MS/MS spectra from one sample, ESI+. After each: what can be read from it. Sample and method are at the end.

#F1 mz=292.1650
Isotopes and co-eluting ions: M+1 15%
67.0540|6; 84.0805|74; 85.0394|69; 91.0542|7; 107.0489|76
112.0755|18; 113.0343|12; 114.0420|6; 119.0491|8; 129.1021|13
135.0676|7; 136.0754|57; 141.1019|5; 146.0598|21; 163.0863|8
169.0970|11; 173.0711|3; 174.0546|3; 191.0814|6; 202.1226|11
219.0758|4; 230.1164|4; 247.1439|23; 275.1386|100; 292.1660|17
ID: Composition C15H22N3O3+; not identified further. Likely class: Carboxylic acids and derivatives. (p = 0.99). RT = 452 s Energy setting: 50.
Assigned peaks: m/z 67.0540 C5H7+ | m/z 84.0805 C5H10N+ | m/z 85.0394 C3H5N2O+ | m/z 91.0542 C7H7+ | m/z 107.0489 C7H7O+ | m/z 112.0755 C6H10NO+ | m/z 113.0343 C4H5N2O2+ | m/z 119.0491 C8H7O+ | m/z 129.1021 C6H13N2O+ | m/z 136.0754 C8H10NO+ | m/z 141.1019 C7H13N2O+ | m/z 146.0598 C9H8NO+ | m/z 163.0863 C9H11N2O+ | m/z 169.0970 C8H13N2O2+ | m/z 191.0814 C10H11N2O2+ | m/z 202.1226 C13H16NO+ | m/z 247.1439 C14H19N2O2+ | m/z 275.1386 C15H19N2O3+ | m/z 292.1660 precursor

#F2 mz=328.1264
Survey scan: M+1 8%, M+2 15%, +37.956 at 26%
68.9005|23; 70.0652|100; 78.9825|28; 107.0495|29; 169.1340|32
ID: Composition C12H23KN3O5+; not identified further. This ion alone may not settle the call. (p = 0.96). RT = 452 s Energy setting: 50.
Assigned peaks: m/z 70.0652 C4H8N+ | m/z 107.0495 C7H7O+ | m/z 169.1340 C9H17N2O+

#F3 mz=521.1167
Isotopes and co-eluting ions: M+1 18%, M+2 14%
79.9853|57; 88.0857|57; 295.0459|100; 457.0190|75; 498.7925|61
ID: Not annotated. RT = 452 s Energy setting: 50.

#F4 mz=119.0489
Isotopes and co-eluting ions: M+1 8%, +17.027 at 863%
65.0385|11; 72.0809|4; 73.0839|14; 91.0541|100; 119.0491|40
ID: Composition C8H7O+; not identified further. (p = 0.99). RT = 453 s Energy setting: 50.
Assigned peaks: m/z 65.0385 C5H5+ | m/z 91.0541 C7H7+ | m/z 119.0491 precursor
Ranked candidates for C8H8O2 [M+H-H2O]+: Phenylacetic acid, O=C(O)Cc1ccccc1 (0.30) | none of these (0.70)

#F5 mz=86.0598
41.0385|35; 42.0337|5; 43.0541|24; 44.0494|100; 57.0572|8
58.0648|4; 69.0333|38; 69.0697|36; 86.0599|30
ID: Composition C4H8NO+; not identified further. May be an in-source fragment. (p = 0.99). RT = 456 s Energy setting: 50.
Assigned peaks: m/z 41.0385 C3H5+ | m/z 42.0337 C2H4N+ | m/z 43.0541 C3H7+ | m/z 44.0494 C2H6N+ | m/z 58.0648 C3H8N+ | m/z 69.0333 C4H5O+ | m/z 86.0599 precursor

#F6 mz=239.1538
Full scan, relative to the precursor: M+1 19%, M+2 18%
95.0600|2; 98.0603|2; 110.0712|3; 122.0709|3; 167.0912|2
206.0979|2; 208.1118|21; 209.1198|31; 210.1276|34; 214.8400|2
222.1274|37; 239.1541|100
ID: Composition C16H19N2+; not identified further. (p = 1.00). RT = 457 s Energy setting: 50.
Assigned peaks: m/z 95.0600 C5H7N2+ | m/z 208.1118 C15H14N+ | m/z 209.1198 C15H15N+• | m/z 210.1276 C15H16N+ | m/z 222.1274 C16H16N+ | m/z 239.1541 precursor

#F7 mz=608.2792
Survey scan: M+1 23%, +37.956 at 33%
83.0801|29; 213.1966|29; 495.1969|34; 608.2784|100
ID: Likely formula C25H43N7O8 ([M+K]+, ion C25H43KN7O8+). This ion alone may not settle the call. (p = 0.91). RT = 457 s Energy setting: 50.
Assigned peaks: m/z 213.1966 C12H25N2O+ | m/z 495.1969 C19H32KN6O7+ | m/z 608.2784 precursor

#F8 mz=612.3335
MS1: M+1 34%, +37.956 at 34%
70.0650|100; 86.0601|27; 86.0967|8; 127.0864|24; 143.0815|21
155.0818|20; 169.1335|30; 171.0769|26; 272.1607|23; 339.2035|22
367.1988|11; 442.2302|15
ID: Likely formula C27H45N7O9 ([M+H]+, ion C27H46N7O9+). Likely class: Polypeptides. (p = 0.98). RT = 457 s Energy setting: 50.
Assigned peaks: m/z 70.0650 C4H8N+ | m/z 86.0601 C4H8NO+ | m/z 86.0967 C5H12N+ | m/z 127.0864 C6H11N2O+ | m/z 143.0815 C6H11N2O2+ | m/z 155.0818 C7H11N2O2+ | m/z 169.1335 C9H17N2O+ | m/z 171.0769 C7H11N2O3+ | m/z 339.2035 C18H29NO5+• | m/z 367.1988 C19H29NO6+• | m/z 442.2302 C19H32N5O7+

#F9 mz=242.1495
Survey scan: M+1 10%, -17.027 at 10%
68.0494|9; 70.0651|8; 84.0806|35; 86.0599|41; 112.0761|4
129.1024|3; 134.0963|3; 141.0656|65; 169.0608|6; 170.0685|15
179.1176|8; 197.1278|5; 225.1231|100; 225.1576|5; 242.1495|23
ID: Likely formula C11H19N3O3 ([M+H]+, ion C11H20N3O3+). Likely class: Carboxylic acids and derivatives. (p = 0.90). RT = 459 s Energy setting: 50.
Assigned peaks: m/z 68.0494 C4H6N+ | m/z 70.0651 C4H8N+ | m/z 84.0806 C5H10N+ | m/z 86.0599 C4H8NO+ | m/z 112.0761 C6H10NO+ | m/z 141.0656 C6H9N2O2+ | m/z 169.0608 C7H9N2O3+ | m/z 170.0685 C7H10N2O3+• | m/z 179.1176 C10H15N2O+ | m/z 197.1278 C10H17N2O2+ | m/z 225.1231 C11H17N2O3+ | m/z 242.1495 precursor
Ranked candidates for C11H19N3O3 [M+H]+: NCCCCC1NC(=O)C2CC(O)CN2C1=O (in silico) (0.12) | none of these (0.88)

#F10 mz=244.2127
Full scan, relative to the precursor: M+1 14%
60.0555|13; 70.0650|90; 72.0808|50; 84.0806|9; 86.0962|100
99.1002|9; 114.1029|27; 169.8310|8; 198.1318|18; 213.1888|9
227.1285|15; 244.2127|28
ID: Likely formula C11H25N5O ([M+H]+, ion C11H26N5O+). (p = 0.96). RT = 460 s Energy setting: 50.
Assigned peaks: m/z 70.0650 C4H8N+ | m/z 72.0808 C4H10N+ | m/z 84.0806 C5H10N+ | m/z 86.0962 C5H12N+ | m/z 114.1029 C5H12N3+ | m/z 244.2127 precursor
Ranked candidates for C11H25N5O [M+H]+: CC(C)CC(N)C(=O)NCCCCNC(=N)N (in silico) (0.07) | CCC(C)C(N)C(=O)NCCCCNC(=N)N (in silico) (0.06) | none of these (0.87)

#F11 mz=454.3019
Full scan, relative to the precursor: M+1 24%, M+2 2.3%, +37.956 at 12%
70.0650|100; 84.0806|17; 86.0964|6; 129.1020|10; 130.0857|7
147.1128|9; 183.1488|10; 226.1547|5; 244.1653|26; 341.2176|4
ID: Likely formula C22H39N5O5 ([M+H]+, ion C22H40N5O5+). Likely class: Polypeptides. (p = 0.99). RT = 462 s Energy setting: 50.
Assigned peaks: m/z 70.0650 C4H8N+ | m/z 84.0806 C5H10N+ | m/z 86.0964 C5H12N+ | m/z 129.1020 C6H13N2O+ | m/z 130.0857 C6H12NO2+ | m/z 147.1128 C6H15N2O2+ | m/z 183.1488 C10H19N2O+ | m/z 226.1547 C11H20N3O2+ | m/z 244.1653 C11H22N3O3+ | m/z 341.2176 C16H29N4O4+
Ranked candidates for C22H39N5O5 [M+H]+: CCC(C)C(N)C(=O)N1CCCC1C(=O)N1CCCC1C(=O)NC(CCCCN)C(=O)O (in silico) (0.20) | none of these (0.80)

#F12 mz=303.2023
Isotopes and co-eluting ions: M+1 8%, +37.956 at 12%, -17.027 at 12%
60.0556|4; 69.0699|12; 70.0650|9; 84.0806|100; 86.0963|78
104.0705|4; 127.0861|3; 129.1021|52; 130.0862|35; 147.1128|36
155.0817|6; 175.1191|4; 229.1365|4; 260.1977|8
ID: Likely formula C13H26N4O4 ([M+H]+, ion C13H27N4O4+). (p = 1.00). RT = 462 s Energy setting: 50.
Assigned peaks: m/z 69.0699 C5H9+ | m/z 70.0650 C4H8N+ | m/z 84.0806 C5H10N+ | m/z 86.0963 C5H12N+ | m/z 129.1021 C6H13N2O+ | m/z 130.0862 C6H12NO2+ | m/z 147.1128 C6H15N2O2+ | m/z 155.0817 C7H11N2O2+ | m/z 175.1191 C6H15N4O2+
Ranked candidates for C13H26N4O4 [M+H]+: CCC(C)C(NC(N)=O)C(=O)NC(CCCCN)C(=O)O (in silico) (0.17) | none of these (0.83)

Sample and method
Species: Escherichia coli
MS platform: Thermo Orbitrap Exploris 240
Material: culture supernatant
Strain: clinical isolate
Time: 2 h
Dose: 4x MIC
Dataset: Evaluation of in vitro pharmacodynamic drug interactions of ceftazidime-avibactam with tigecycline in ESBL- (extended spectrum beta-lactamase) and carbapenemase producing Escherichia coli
